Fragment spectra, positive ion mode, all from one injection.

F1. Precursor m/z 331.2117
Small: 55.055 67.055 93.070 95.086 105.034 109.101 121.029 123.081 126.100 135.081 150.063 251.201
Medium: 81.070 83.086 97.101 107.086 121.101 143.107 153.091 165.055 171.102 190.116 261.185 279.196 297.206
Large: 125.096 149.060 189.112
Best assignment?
Likely formula C17H30O6 ([M+H]+, ion C17H31O6+). Observed at 265 s.
Peak assignments: 251.201 = C16H27O2+ loss of CH4O4; 189.112 = C9H17O4+; 171.102 = C9H15O3+; 165.055 = C9H9O3+; 153.091 = C9H13O2+; 149.060 = C9H9O2+; 143.107 = C8H15O2+; 135.081 = C9H11O+; 125.096 = C8H13O+; 123.081 = C8H11O+; 121.101 = C9H13+; 121.029 = C7H5O2+; 109.101 = C8H13+; 107.086 = C8H11+; 105.034 = C7H5O+; 97.101 = C7H13+; 95.086 = C7H11+; 93.070 = C7H9+; 83.086 = C6H11+; 81.070 = C6H9+; 67.055 = C5H7+; 55.055 = C4H7+

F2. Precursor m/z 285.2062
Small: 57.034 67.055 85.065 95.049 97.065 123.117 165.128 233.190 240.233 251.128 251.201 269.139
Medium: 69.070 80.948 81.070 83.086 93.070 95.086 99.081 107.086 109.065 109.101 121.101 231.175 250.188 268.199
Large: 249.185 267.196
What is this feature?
Likely formula C16H28O4 ([M+H]+, ion C16H29O4+). Observed at 272 s.
Peak assignments: 267.196 = C16H27O3+ loss of H2O; 249.185 = C16H25O2+ loss of 2 H2O; 231.175 = C16H23O+ loss of 3 H2O; 165.128 = C11H17O+; 123.117 = C9H15+; 121.101 = C9H13+; 109.101 = C8H13+; 109.065 = C7H9O+; 107.086 = C8H11+; 99.081 = C6H11O+; 97.065 = C6H9O+; 95.086 = C7H11+; 95.049 = C6H7O+; 93.070 = C7H9+; 85.065 = C5H9O+; 83.086 = C6H11+; 81.070 = C6H9+; 69.070 = C5H9+; 67.055 = C5H7+; 57.034 = C3H5O+

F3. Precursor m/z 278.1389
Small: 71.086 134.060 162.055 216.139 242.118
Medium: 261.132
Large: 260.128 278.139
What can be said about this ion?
Likely formula C15H19NO4 ([M+H]+, ion C15H20NO4+). Observed at 274 s.
Peak assignments: 278.139 = precursor; 260.128 = C15H18NO3+ loss of H2O; 216.139 = C14H18NO+ loss of CH2O3; 162.055 = C9H8NO2+

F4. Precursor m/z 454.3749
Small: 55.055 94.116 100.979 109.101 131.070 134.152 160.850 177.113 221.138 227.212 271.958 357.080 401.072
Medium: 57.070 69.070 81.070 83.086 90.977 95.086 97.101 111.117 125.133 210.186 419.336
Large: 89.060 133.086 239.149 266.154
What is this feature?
The ion is C23H52NO7+. Observed at 276 s.
Peak assignments: 419.336 = C23H47O6+ loss of H2O + NH3; 239.149 = C10H23O6+; 221.138 = C10H21O5+; 210.186 = C13H24NO+; 177.113 = C8H17O4+; 133.086 = C6H13O3+; 131.070 = C6H11O3+; 125.133 = C9H17+; 111.117 = C8H15+; 109.101 = C8H13+; 97.101 = C7H13+; 95.086 = C7H11+; 89.060 = C4H9O2+; 83.086 = C6H11+; 81.070 = C6H9+; 69.070 = C5H9+; 57.070 = C4H9+; 55.055 = C4H7+

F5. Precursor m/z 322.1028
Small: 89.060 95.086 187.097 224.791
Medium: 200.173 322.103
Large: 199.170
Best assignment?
Not annotated. Observed at 278 s.

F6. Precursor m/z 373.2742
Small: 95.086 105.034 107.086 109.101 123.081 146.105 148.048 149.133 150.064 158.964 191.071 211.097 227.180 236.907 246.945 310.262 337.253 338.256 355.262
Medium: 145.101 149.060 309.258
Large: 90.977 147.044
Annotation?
The ion is C24H37O3+. Likely class: Steroids and steroid derivatives. Observed at 283 s.
Peak assignments: 355.262 = C24H35O2+ loss of H2O; 337.253 = C24H33O+ loss of 2 H2O; 309.258 = C23H33+ loss of CH2O2 + H2O; 191.071 = C11H11O3+; 149.133 = C11H17+; 149.060 = C9H9O2+; 147.044 = C9H7O2+; 145.101 = C11H13+; 109.101 = C8H13+; 107.086 = C8H11+
Possible structures (probability): CC(CCC(=O)O)C1CCC2C3CCC4CC=CCC4(C)C3CC(=O)C12C as [M+H]+ (in silico): 0.06; 12-Ketolithocholic acid, CC(CCC(=O)O)C1CCC2C3CCC4CC(O)CCC4(C)C3CC(=O)C12C as [M+H-H2O]+: 0.04; other: 0.90

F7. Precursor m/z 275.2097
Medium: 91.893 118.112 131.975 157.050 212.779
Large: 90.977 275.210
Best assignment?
No annotation. Observed at 299 s.

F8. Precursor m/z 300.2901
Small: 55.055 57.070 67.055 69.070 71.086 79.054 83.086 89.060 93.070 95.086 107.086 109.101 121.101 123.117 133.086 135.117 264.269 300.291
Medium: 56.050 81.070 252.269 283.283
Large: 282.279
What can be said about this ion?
Likely formula C18H37NO2 ([M+H]+, ion C18H38NO2+). Observed at 301 s.
Peak assignments: 300.291 = precursor; 282.279 = C18H36NO+ loss of H2O; 264.269 = C18H34N+ loss of 2 H2O; 252.269 = C17H34N+ loss of CH4O2; 121.101 = C9H13+; 109.101 = C8H13+; 107.086 = C8H11+; 95.086 = C7H11+; 83.086 = C6H11+; 81.070 = C6H9+; 69.070 = C5H9+; 67.055 = C5H7+; 57.070 = C4H9+; 56.050 = C3H6N+

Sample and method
Species: Homo sapiens
Acquired on: Q Exactive
Study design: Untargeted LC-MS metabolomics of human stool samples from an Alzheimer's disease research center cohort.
Sample metadata: material: stool
Data set: U19 Stanford ADRC Samples
